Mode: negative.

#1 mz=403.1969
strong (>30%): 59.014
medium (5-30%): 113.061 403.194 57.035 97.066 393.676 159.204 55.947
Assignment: The ion is C19H31O9-. (p = 0.99). RT 15.9 min. Collision energy 30.
Annotated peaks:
m/z 57.035 C3H5O-
m/z 59.014 C2H3O2-
m/z 97.066 C6H9O-
m/z 113.061 C6H9O2-
m/z 403.194 C19H31O9- (precursor)

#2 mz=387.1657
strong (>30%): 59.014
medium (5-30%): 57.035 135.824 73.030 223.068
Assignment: The ion is C18H27O9-. (p = 0.90). RT 15.9 min. Collision energy 30.
Annotated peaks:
m/z 57.035 C3H5O-
m/z 59.014 C2H3O2-
m/z 73.030 C3H5O2-

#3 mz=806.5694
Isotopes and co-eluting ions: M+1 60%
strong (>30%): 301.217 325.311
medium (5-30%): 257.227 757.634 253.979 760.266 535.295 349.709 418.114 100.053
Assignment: Ion formula probably C46H81NO8P-. RT 15.9 min. Collision energy 30.
Annotated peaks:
m/z 257.227 C19H29-
m/z 301.217 C20H29O2-
m/z 325.311 C21H41O2-

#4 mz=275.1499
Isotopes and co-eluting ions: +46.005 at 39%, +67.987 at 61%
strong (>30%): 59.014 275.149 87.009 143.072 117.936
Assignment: The ion is C13H23O6-. (p = 0.94). RT 15.9 min. Collision energy 30.
Annotated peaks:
m/z 59.014 C2H3O2-
m/z 87.009 C3H3O3- (loss of C10H20O3)
m/z 143.072 C7H11O3- (loss of C6H12O3)
m/z 275.149 C13H23O6- (precursor)

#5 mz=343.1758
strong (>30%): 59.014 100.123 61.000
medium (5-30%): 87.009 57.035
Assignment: The ion is C17H27O7-. (p = 0.95). RT 15.9 min. Collision energy 30.
Annotated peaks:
m/z 57.035 C3H5O-
m/z 59.014 C2H3O2-
m/z 87.009 C3H3O3-

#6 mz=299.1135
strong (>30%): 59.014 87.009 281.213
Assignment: The ion is C14H19O7-. (p = 0.93). RT 15.9 min. Collision energy 30.
Annotated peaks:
m/z 59.014 C2H3O2-
m/z 87.009 C3H3O3-

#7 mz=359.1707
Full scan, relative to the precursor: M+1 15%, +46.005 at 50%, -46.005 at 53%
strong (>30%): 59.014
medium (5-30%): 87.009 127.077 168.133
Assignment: The ion is C17H27O8-. (p = 0.92). RT 15.9 min. Collision energy 30.
Annotated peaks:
m/z 59.014 C2H3O2-
m/z 87.009 C3H3O3-
m/z 127.077 C7H11O2-

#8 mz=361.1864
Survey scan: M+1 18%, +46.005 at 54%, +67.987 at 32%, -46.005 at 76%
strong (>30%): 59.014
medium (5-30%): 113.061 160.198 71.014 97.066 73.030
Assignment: The ion is C17H29O8-. (p = 1.00). RT 15.9 min. Collision energy 30.
Annotated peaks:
m/z 59.014 C2H3O2-
m/z 71.014 C3H3O2-
m/z 73.030 C3H5O2-
m/z 97.066 C6H9O-
m/z 113.061 C6H9O2-

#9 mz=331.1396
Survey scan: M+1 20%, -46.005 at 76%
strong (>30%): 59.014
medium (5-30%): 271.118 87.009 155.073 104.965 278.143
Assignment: The ion is C15H23O8-. (p = 0.99). RT 15.9 min. Collision energy 30.
Annotated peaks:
m/z 59.014 C2H3O2-
m/z 87.009 C3H3O3-
m/z 271.118 C13H19O6- (loss of C2H4O2)

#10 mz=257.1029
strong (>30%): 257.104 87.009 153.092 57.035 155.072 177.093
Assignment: The ion is C12H17O6-. (p = 0.98). RT 15.9 min. Collision energy 30.
Annotated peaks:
m/z 57.035 C3H5O-
m/z 87.009 C3H3O3- (loss of C9H14O3)
m/z 153.092 C9H13O2- (loss of C3H4O4)
m/z 155.072 C8H11O3- (loss of C4H6O3)
m/z 177.093 C11H13O2- (loss of CH4O4)
m/z 257.104 C12H17O6- (precursor)

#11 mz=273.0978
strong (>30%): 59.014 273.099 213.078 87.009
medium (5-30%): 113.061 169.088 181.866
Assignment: The ion is C12H17O7-. (p = 0.99). RT 15.9 min. Collision energy 30.
Annotated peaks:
m/z 59.014 C2H3O2-
m/z 87.009 C3H3O3- (loss of C9H14O4)
m/z 113.061 C6H9O2- (loss of C6H8O5)
m/z 169.088 C9H13O3- (loss of C3H4O4)
m/z 273.099 C12H17O7- (precursor)

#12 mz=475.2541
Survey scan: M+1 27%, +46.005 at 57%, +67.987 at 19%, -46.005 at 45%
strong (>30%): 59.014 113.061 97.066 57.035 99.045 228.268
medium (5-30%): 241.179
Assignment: The ion is C23H39O10-. (p = 0.96). RT 15.9 min. Collision energy 30.
Annotated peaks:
m/z 57.035 C3H5O-
m/z 59.014 C2H3O2-
m/z 97.066 C6H9O-
m/z 99.045 C5H7O2-
m/z 113.061 C6H9O2-

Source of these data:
Species: Caenorhabditis elegans
Instrument: Thermo Orbitrap ID-X Tribrid
Genotype: wild type
Method: negative mode lipidomics, C18
Medium: NGM plates with OP50, 51 mM NaCl
Time: day 1 adult
Material: whole worms (day 1 adults)
Run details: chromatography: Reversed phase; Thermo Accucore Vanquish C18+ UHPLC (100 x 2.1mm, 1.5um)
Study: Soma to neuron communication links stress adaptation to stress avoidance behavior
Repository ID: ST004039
